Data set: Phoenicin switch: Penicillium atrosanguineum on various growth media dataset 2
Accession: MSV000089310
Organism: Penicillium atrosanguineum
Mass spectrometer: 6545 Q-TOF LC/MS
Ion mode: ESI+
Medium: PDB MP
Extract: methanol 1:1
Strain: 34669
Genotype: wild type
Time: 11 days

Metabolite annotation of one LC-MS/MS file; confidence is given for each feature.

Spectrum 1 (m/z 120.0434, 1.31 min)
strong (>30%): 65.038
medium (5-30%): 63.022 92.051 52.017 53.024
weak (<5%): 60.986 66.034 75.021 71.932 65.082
Composition C7H6NO+; not identified further. Confidence 1.00.
Annotated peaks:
  52.017 C3H2N+ loss of C4H4O
  63.022 C5H3+ loss of C2H3NO
  65.038 C5H5+ loss of C2HNO
  66.034 C4H4N+ loss of C3H2O
  92.051 C6H6N+ loss of CO

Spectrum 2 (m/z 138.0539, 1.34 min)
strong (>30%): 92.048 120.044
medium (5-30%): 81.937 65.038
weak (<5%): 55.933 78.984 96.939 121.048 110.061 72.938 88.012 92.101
Composition C7H8NO2+; not identified further. Likely class: Benzene and substituted derivatives. Confidence 1.00.
Annotated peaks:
  65.038 C5H5+ loss of C2H3NO2
  92.048 C6H6N+ loss of CH2O2
  120.044 C7H6NO+ loss of H2O

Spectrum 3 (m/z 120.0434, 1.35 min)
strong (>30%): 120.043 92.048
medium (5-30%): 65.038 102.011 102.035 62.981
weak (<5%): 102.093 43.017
Composition C7H6NO+; not identified further. Confidence 0.95.
Annotated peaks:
  65.038 C5H5+ loss of C2HNO
  92.048 C6H6N+ loss of CO
  102.035 C7H4N+ loss of H2O
  120.043 C7H6NO+ precursor

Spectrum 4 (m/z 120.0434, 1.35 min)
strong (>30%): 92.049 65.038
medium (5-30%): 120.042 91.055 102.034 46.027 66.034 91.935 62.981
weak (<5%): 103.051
Composition C7H6NO+; not identified further. Confidence 1.00.
Annotated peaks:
  65.038 C5H5+ loss of C2HNO
  66.034 C4H4N+ loss of C3H2O
  92.049 C6H6N+ loss of CO
  102.034 C7H4N+ loss of H2O
  120.042 C7H6NO+ precursor

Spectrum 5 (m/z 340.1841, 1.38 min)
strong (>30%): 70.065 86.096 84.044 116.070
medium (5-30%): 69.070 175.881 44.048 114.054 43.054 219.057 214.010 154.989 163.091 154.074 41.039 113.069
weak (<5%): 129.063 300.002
Composition C16H26N3O5+; not identified further. Confidence 0.99.
Chance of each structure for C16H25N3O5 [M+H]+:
  CCC(C)C(NC(=O)C1CCC(=O)N1)C(=O)N1CCCC1C(=O)O (11%)
  CC(C)CC(NC(=O)C1CCC(=O)N1)C(=O)N1CCCC1C(=O)O (8%)
  other (81%)
Annotated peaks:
  41.039 C3H5+
  43.054 C3H7+
  44.048 C2H6N+
  69.070 C5H9+
  70.065 C4H8N+
  84.044 C4H6NO+
  86.096 C5H12N+
  113.069 C5H9N2O+
  114.054 C5H8NO2+
  116.070 C5H10NO2+

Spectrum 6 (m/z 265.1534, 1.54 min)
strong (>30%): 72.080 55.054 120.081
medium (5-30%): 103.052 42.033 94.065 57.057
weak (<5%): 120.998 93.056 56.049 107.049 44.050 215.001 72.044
C14H20N2O3, seen as [M+H]+. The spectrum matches Valylphenylalanine, CC(C)C(N)C(=O)NC(Cc1ccccc1)C(=O)O (MSI level 2). Stereochemistry is not determined. Class: Carboxylic acids and derivatives.
Annotated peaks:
  55.054 C4H7+
  56.049 C3H6N+
  72.080 C4H10N+ valine immonium
  103.052 C8H7+
  107.049 C7H7O+
  120.081 C8H10N+ phenylalanine immonium

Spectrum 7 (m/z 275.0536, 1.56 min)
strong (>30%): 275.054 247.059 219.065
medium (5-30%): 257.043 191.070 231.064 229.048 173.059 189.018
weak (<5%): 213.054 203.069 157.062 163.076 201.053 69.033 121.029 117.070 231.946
Likely formula C14H10O6 ([M+H]+, ion C14H11O6+). Confidence 0.71.
Chance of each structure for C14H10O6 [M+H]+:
  3,4,8,9-tetrahydroxy-1-methylbenzo[c]chromen-6-one, Cc1cc(O)c(O)c2oc(=O)c3cc(O)c(O)cc3c12 (6%)
  3,4,9,10-tetrahydroxy-8-methylbenzo[c]chromen-6-one, Cc1cc2c(=O)oc3c(O)c(O)ccc3c2c(O)c1O (4%)
  1,2,3-trihydroxy-6-methoxyxanthen-9-one, COc1ccc2c(=O)c3c(O)c(O)c(O)cc3oc2c1 (4%)
  other (86%)
Annotated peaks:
  69.033 C4H5O+
  121.029 C7H5O2+
  173.059 C11H9O2+
  191.070 C11H11O3+ loss of C3O3
  201.053 C12H9O3+ loss of C2H2O3
  203.069 C12H11O3+ loss of C2O3
  213.054 C13H9O3+ loss of CH2O3
  219.065 C12H11O4+ loss of C2O2
  229.048 C13H9O4+ loss of CH2O2
  231.064 C13H11O4+ loss of CO2
  247.059 C13H11O5+ loss of CO
  257.043 C14H9O5+ loss of H2O
  275.054 C14H11O6+ precursor

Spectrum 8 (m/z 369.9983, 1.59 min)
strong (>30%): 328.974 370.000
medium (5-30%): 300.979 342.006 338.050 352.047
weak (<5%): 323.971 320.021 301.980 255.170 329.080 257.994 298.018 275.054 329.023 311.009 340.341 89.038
Not annotated.

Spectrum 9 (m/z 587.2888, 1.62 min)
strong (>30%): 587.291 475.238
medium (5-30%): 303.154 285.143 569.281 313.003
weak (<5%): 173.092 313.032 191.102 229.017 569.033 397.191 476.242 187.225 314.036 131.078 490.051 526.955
Likely formula C26H42N4O11 ([M+H]+, ion C26H43N4O11+). Confidence 0.92.
Chance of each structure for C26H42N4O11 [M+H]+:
  CC(=O)NC(CCCN(O)C(=O)C=C(C)CCOC(=O)C(CCCN(O)C(=O)C=C(C)CCO)NC(C)=O)C(=O)O (in silico) (21%)
  other (79%)
Annotated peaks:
  173.092 C7H13N2O3+
  191.102 C7H15N2O4+
  229.017 C5H9O10+
  303.154 C13H23N2O6+
  313.003 C9H5N4O9+
  569.281 C26H41N4O10+ loss of H2O
  587.291 C26H43N4O11+ precursor

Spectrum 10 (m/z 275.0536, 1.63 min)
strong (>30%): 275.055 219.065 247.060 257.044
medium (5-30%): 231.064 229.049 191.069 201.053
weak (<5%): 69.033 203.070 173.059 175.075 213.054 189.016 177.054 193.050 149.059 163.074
Likely formula C14H10O6 ([M+H]+, ion C14H11O6+). Confidence 0.71.
Chance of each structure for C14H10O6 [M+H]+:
  3,4,8,9-tetrahydroxy-1-methylbenzo[c]chromen-6-one, Cc1cc(O)c(O)c2oc(=O)c3cc(O)c(O)cc3c12 (6%)
  3,4,9,10-tetrahydroxy-8-methylbenzo[c]chromen-6-one, Cc1cc2c(=O)oc3c(O)c(O)ccc3c2c(O)c1O (4%)
  1,2,3-trihydroxy-6-methoxyxanthen-9-one, COc1ccc2c(=O)c3c(O)c(O)c(O)cc3oc2c1 (4%)
  other (86%)
Annotated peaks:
  69.033 C4H5O+
  173.059 C11H9O2+
  175.075 C11H11O2+ loss of C3O4
  191.069 C11H11O3+ loss of C3O3
  201.053 C12H9O3+ loss of C2H2O3
  203.070 C12H11O3+ loss of C2O3
  219.065 C12H11O4+ loss of C2O2
  229.049 C13H9O4+ loss of CH2O2
  231.064 C13H11O4+ loss of CO2
  247.060 C13H11O5+ loss of CO
  257.044 C14H9O5+ loss of H2O
  275.055 C14H11O6+ precursor

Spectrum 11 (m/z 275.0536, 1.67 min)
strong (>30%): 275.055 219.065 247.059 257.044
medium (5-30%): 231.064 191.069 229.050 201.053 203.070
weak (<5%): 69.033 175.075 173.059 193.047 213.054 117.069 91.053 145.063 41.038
Likely formula C14H10O6 ([M+H]+, ion C14H11O6+). Confidence 0.71.
Chance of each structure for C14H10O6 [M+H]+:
  3,4,8,9-tetrahydroxy-1-methylbenzo[c]chromen-6-one, Cc1cc(O)c(O)c2oc(=O)c3cc(O)c(O)cc3c12 (6%)
  3,4,9,10-tetrahydroxy-8-methylbenzo[c]chromen-6-one, Cc1cc2c(=O)oc3c(O)c(O)ccc3c2c(O)c1O (4%)
  1,2,3-trihydroxy-6-methoxyxanthen-9-one, COc1ccc2c(=O)c3c(O)c(O)c(O)cc3oc2c1 (4%)
  other (86%)
Annotated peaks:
  69.033 C4H5O+
  173.059 C11H9O2+
  175.075 C11H11O2+ loss of C3O4
  191.069 C11H11O3+ loss of C3O3
  193.047 C10H9O4+ loss of C4H2O2
  201.053 C12H9O3+ loss of C2H2O3
  203.070 C12H11O3+ loss of C2O3
  219.065 C12H11O4+ loss of C2O2
  229.050 C13H9O4+ loss of CH2O2
  231.064 C13H11O4+ loss of CO2
  247.059 C13H11O5+ loss of CO
  257.044 C14H9O5+ loss of H2O
  275.055 C14H11O6+ precursor

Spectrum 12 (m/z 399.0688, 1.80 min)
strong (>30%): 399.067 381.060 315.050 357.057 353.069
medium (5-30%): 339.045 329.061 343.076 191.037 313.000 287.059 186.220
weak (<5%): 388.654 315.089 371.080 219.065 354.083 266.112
Likely formula C20H14O9 ([M+H]+, ion C20H15O9+). Confidence 0.94.
Annotated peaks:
  315.050 C16H11O7+ loss of C4H4O2
  329.061 C17H13O7+ loss of C3H2O2
  339.045 C18H11O7+ loss of C2H4O2
  353.069 C19H13O7+ loss of CH2O2
  357.057 C18H13O8+ loss of C2H2O
  381.060 C20H13O8+ loss of H2O
  399.067 C20H15O9+ precursor

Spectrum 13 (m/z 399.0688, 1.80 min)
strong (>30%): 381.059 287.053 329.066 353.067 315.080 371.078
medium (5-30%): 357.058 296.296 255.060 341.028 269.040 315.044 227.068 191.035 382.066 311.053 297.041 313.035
Likely formula C20H14O9 ([M+H]+, ion C20H15O9+). Confidence 0.93.
Annotated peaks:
  191.035 C10H7O4+
  227.068 C14H11O3+
  287.053 C15H11O6+
  297.041 C16H9O6+
  311.053 C17H11O6+ loss of C3H4O3
  313.035 C16H9O7+ loss of C4H6O2
  329.066 C17H13O7+ loss of C3H2O2
  341.028 C17H9O8+ loss of C3H6O
  353.067 C19H13O7+ loss of CH2O2
  357.058 C18H13O8+ loss of C2H2O
  371.078 C19H15O8+ loss of CO
  381.059 C20H13O8+ loss of H2O

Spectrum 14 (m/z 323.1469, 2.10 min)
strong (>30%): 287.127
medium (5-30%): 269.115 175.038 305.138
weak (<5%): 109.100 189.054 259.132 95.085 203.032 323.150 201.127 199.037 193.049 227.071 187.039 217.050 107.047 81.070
Likely formula C17H22O6 ([M+H]+, ion C17H23O6+). Confidence 0.93.
Annotated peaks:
  109.100 C8H13+
  175.038 C10H7O3+
  189.054 C11H9O3+
  259.132 C16H19O3+ loss of CH2O2 + H2O
  269.115 C17H17O3+ loss of 3 H2O
  287.127 C17H19O4+ loss of 2 H2O
  305.138 C17H21O5+ loss of H2O
  323.150 C17H23O6+ precursor

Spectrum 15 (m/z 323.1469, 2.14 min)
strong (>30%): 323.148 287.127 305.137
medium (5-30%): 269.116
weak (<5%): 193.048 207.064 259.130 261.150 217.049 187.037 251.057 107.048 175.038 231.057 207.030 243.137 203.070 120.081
Likely formula C17H22O6 ([M+H]+, ion C17H23O6+). Confidence 0.87.
Annotated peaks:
  193.048 C10H9O4+
  207.064 C11H11O4+
  259.130 C16H19O3+ loss of CH2O2 + H2O
  269.116 C17H17O3+ loss of 3 H2O
  287.127 C17H19O4+ loss of 2 H2O
  305.137 C17H21O5+ loss of H2O
  323.148 C17H23O6+ precursor

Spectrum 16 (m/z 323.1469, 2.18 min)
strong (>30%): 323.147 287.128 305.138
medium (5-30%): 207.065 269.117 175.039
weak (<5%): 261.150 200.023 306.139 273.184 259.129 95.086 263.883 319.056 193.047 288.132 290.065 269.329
Likely formula C17H22O6 ([M+H]+, ion C17H23O6+). Confidence 0.86.
Annotated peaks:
  95.086 C7H11+
  175.039 C10H7O3+
  207.065 C11H11O4+
  259.129 C16H19O3+ loss of CH2O2 + H2O
  261.150 C16H21O3+ loss of CH2O3
  269.117 C17H17O3+ loss of 3 H2O
  287.128 C17H19O4+ loss of 2 H2O
  305.138 C17H21O5+ loss of H2O
  323.147 C17H23O6+ precursor

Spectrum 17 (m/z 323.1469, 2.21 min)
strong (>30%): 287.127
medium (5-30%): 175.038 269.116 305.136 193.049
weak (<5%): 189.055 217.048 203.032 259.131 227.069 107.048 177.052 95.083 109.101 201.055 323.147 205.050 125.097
Likely formula C17H22O6 ([M+H]+, ion C17H23O6+). Confidence 0.92.
Annotated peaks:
  175.038 C10H7O3+
  189.055 C11H9O3+
  193.049 C10H9O4+
  269.116 C17H17O3+ loss of 3 H2O
  287.127 C17H19O4+ loss of 2 H2O
  305.136 C17H21O5+ loss of H2O
  323.147 C17H23O6+ precursor

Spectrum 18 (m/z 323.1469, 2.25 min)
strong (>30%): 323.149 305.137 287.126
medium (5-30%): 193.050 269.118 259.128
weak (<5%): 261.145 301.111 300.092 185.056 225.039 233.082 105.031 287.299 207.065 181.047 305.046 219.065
Likely formula C17H22O6 ([M+H]+, ion C17H23O6+). Confidence 0.85.
Annotated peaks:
  105.031 C7H5O+
  193.050 C10H9O4+
  225.039 C10H9O6+ loss of C7H14
  233.082 C13H13O4+ loss of C4H10O2
  261.145 C16H21O3+ loss of CH2O3
  269.118 C17H17O3+ loss of 3 H2O
  287.126 C17H19O4+ loss of 2 H2O
  305.137 C17H21O5+ loss of H2O
  323.149 C17H23O6+ precursor

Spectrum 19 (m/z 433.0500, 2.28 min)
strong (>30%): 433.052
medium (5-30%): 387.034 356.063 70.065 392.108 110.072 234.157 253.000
Unassigned.

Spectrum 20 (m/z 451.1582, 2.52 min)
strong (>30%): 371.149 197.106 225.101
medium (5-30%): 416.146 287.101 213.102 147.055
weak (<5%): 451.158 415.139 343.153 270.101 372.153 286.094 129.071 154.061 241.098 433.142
Level 2: C23H22N4O6 | [M+H]+ | c12ccccc1N1C(=O)C(C)(C)N(O)C1C2(O)CC(C(=O)O)n1cnc2ccccc2c1=O.
Annotated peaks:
  147.055 C8H7N2O+ (*n1cnc2ccccc2c1=O)
  197.106 C13H13N2+
  213.102 C13H13N2O+
  225.101 C14H13N2O+
  270.101 C18H12N3+
  415.139 C23H19N4O4+ loss of 2 H2O
  451.158 C23H23N4O6+ precursor
